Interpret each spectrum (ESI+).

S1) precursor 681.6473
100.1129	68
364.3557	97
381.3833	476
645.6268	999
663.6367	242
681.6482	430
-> Ion formula C42H85N2O4+; adduct and structure open. (p = 0.98). tR 11.1 min.
Peak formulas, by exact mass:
m/z 681.6482 C42H85N2O4+ precursor
m/z 663.6367 C42H83N2O3+ loss of H2O
m/z 645.6268 C42H81N2O2+ loss of 2 H2O
m/z 381.3833 C24H49N2O+
m/z 364.3557 C24H46NO+
m/z 100.1129 C6H14N+

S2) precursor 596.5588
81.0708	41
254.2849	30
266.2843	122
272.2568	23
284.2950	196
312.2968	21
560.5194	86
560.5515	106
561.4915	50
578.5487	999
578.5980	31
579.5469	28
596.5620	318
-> Ion C37H74NO4+, likely [M+H]+ of C37H73NO4; structure open. (p = 0.95). tR 11.4 min.
Peak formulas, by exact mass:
m/z 596.5620 C37H74NO4+ precursor
m/z 578.5487 C37H72NO3+ loss of H2O
m/z 284.2950 C18H38NO+
m/z 266.2843 C18H36N+
m/z 81.0708 C6H9+

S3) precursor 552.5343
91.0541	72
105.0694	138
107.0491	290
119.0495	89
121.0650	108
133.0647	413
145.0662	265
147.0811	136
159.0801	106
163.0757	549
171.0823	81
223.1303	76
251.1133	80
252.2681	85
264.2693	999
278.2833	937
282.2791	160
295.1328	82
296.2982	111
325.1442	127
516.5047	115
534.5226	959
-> Cer 35:1;O2, C35H69NO3, [M+H]+; ceramide by its class-specific fragments. tR 11.5 min.
Peak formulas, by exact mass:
m/z 534.5226 C35H68NO2+ loss of H2O
m/z 282.2791 C18H36NO+
m/z 278.2833 C19H36N+
m/z 264.2693 C18H34N+
m/z 252.2681 C17H34N+
m/z 147.0811 C10H11O+
m/z 133.0647 C9H9O+
m/z 121.0650 C8H9O+
m/z 119.0495 C8H7O+
m/z 107.0491 C7H7O+
m/z 105.0694 C8H9+
m/z 91.0541 C7H7+

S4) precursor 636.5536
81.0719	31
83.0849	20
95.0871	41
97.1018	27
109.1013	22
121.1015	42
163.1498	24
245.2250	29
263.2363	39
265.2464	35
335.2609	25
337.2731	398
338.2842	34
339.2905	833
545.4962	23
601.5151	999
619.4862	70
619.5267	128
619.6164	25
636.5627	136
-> diacylglycerol; DG 18:1_18:2; C39H70O5; [M+NH4]+. tR 11.5 min.
Peak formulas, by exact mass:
m/z 636.5627 C39H74NO5+ precursor
m/z 619.5267 C39H71O5+ loss of NH3
m/z 339.2905 C21H39O3+
m/z 337.2731 C21H37O3+
m/z 121.1015 C9H13+

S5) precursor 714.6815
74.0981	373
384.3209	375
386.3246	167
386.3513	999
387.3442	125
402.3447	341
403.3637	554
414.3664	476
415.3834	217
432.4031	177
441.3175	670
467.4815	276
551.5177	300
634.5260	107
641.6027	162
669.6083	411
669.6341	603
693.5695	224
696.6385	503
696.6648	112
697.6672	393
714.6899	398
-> Not annotated. tR 11.9 min.

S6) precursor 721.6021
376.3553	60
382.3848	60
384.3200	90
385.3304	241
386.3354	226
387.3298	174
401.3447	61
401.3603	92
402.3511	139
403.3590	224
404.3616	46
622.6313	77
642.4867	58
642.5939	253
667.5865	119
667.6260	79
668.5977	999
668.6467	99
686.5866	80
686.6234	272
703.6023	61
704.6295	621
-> No confident match or formula. tR 11.9 min.

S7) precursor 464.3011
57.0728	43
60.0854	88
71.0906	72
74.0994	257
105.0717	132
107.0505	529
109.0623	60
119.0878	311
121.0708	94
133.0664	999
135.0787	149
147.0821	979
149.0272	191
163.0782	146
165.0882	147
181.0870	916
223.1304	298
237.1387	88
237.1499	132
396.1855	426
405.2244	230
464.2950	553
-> Unknown. tR 11.9 min.

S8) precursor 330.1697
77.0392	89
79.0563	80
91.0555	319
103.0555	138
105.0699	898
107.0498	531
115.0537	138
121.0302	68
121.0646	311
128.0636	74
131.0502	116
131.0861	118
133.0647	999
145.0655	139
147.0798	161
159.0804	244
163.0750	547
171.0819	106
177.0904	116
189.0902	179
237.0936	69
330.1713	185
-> [M+NH4]+ of C19H20O4. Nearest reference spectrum 2,2`-{Methylenebis[(4,1-phenylene)oxymethylene]}bis(oxirane), c1cc(OCC2CO2)ccc1Cc1ccc(OCC2CO2)cc1; the fit is partial, so an isomer is as likely. tR 12.0 min.
Peak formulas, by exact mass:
m/z 330.1713 C19H24NO4+ precursor
m/z 189.0902 C12H13O2+ loss of C7H11NO2
m/z 171.0819 C12H11O+ loss of C7H13NO3
m/z 163.0750 C10H11O2+ loss of C9H13NO2
m/z 159.0804 C11H11O+ loss of C8H13NO3
m/z 147.0798 C10H11O+ loss of C9H13NO3
m/z 145.0655 C10H9O+ loss of C9H15NO3
m/z 133.0647 C9H9O+ loss of C10H15NO3
m/z 121.0646 C8H9O+
m/z 115.0537 C9H7+
m/z 107.0498 C7H7O+
m/z 103.0555 C8H7+
m/z 91.0555 C7H7+
m/z 77.0392 C6H5+

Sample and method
Source given for the study: unidentified soil organisms
Acquired on: TripleTOF 5600
Material: soil
Method: positive mode, TripleTOF 5600
Data set: Nitrogen deposition soil samples
Repository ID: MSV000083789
